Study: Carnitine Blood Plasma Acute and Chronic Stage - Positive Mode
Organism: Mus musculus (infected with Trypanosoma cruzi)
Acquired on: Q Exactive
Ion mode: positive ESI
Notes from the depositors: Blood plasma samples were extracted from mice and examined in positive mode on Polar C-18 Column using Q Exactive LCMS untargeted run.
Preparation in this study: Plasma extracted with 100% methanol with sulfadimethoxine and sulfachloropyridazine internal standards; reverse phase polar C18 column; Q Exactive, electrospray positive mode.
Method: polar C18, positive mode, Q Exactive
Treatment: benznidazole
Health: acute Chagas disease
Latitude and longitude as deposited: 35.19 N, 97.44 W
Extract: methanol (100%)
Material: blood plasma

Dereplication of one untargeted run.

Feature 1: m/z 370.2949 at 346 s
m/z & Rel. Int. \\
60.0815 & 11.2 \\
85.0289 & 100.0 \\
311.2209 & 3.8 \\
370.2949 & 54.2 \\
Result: Fragments are those of a acylcarnitine. Mass fits CAR 14:1, C21H39NO4, as [M+H]+.
Peak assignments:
370.2949 C21H40NO4+ precursor
85.0289 C4H5O2+
60.0815 C3H10N+

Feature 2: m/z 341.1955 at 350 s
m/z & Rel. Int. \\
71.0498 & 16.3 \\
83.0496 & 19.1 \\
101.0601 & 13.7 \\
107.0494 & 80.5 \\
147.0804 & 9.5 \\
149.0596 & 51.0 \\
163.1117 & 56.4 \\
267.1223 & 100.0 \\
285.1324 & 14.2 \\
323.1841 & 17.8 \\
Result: Ion formula C18H29O6+; adduct and structure open. Class: Benzene and substituted derivatives. Confidence 1.00.
Peak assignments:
267.1223 C14H19O5+ (C4H10O lost)
163.1117 C11H15O+
149.0596 C9H9O2+
147.0804 C10H11O+
107.0494 C7H7O+
101.0601 C5H9O2+
83.0496 C5H7O+
71.0498 C4H7O+

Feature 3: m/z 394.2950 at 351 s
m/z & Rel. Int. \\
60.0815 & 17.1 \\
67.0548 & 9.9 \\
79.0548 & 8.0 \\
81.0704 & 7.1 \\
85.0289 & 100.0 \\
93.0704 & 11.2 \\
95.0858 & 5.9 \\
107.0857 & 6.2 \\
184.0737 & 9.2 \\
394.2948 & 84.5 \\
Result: Ion formula C23H40NO4+; adduct and structure open. Class: Fatty Acyls. Confidence 1.00.
Peak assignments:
394.2948 C23H40NO4+ precursor
107.0857 C8H11+
95.0858 C7H11+
93.0704 C7H9+
85.0289 C4H5O2+
81.0704 C6H9+
79.0548 C6H7+
67.0548 C5H7+
60.0815 C3H10N+

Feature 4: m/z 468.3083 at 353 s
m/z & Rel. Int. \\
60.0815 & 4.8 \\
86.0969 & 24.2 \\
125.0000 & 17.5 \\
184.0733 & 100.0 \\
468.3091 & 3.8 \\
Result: lysophosphatidylcholine; LPC 14:0; C22H46NO7P; [M+H]+.
Peak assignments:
468.3091 C22H47NO7P+ precursor
184.0733 C5H15NO4P+
125.0000 C2H6O4P+
86.0969 C5H12N+
60.0815 C3H10N+

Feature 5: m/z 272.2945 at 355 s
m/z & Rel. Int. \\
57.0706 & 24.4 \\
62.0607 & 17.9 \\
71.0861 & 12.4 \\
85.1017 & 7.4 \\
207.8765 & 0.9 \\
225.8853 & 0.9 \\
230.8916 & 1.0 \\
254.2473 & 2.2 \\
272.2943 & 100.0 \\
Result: Ion formula C17H38NO+; adduct and structure open. Confidence 1.00.
Peak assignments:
272.2943 C17H38NO+ precursor
85.1017 C6H13+
71.0861 C5H11+
62.0607 C2H8NO+
57.0706 C4H9+

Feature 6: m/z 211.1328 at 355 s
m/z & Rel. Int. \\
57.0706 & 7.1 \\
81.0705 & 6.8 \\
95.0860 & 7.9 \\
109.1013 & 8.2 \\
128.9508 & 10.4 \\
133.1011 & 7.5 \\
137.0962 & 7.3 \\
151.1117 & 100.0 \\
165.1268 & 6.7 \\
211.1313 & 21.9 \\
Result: Ion formula C12H19O3+; adduct and structure open. Confidence 1.00.
Peak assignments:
211.1313 C12H19O3+ precursor
165.1268 C11H17O+ (CH2O2 lost)
151.1117 C10H15O+ (C2H4O2 lost)
137.0962 C9H13O+ (C3H6O2 lost)
133.1011 C10H13+ (C2H6O3 lost)
109.1013 C8H13+
95.0860 C7H11+
81.0705 C6H9+
57.0706 C4H9+

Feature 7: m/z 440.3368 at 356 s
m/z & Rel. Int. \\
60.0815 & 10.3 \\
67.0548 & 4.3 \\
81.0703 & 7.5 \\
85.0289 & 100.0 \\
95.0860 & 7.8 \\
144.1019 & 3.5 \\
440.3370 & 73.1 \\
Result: CAR 18:2;O, C25H45NO5, [M+H]+; acylcarnitine by its class-specific fragments. The places of the oxygens and of any double bond are not determined.
Peak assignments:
440.3370 C25H46NO5+ precursor
95.0860 C7H11+
85.0289 C4H5O2+
81.0703 C6H9+
67.0548 C5H7+
60.0815 C3H10N+

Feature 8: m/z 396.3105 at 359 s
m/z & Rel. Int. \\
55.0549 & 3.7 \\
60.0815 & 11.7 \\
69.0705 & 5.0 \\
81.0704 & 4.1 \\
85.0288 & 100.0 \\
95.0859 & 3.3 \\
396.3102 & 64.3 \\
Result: Ion formula C23H42NO4+; adduct and structure open. Class: Fatty Acyls. Confidence 1.00.
Peak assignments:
396.3102 C23H42NO4+ precursor
85.0288 C4H5O2+
81.0704 C6H9+
69.0705 C5H9+
60.0815 C3H10N+
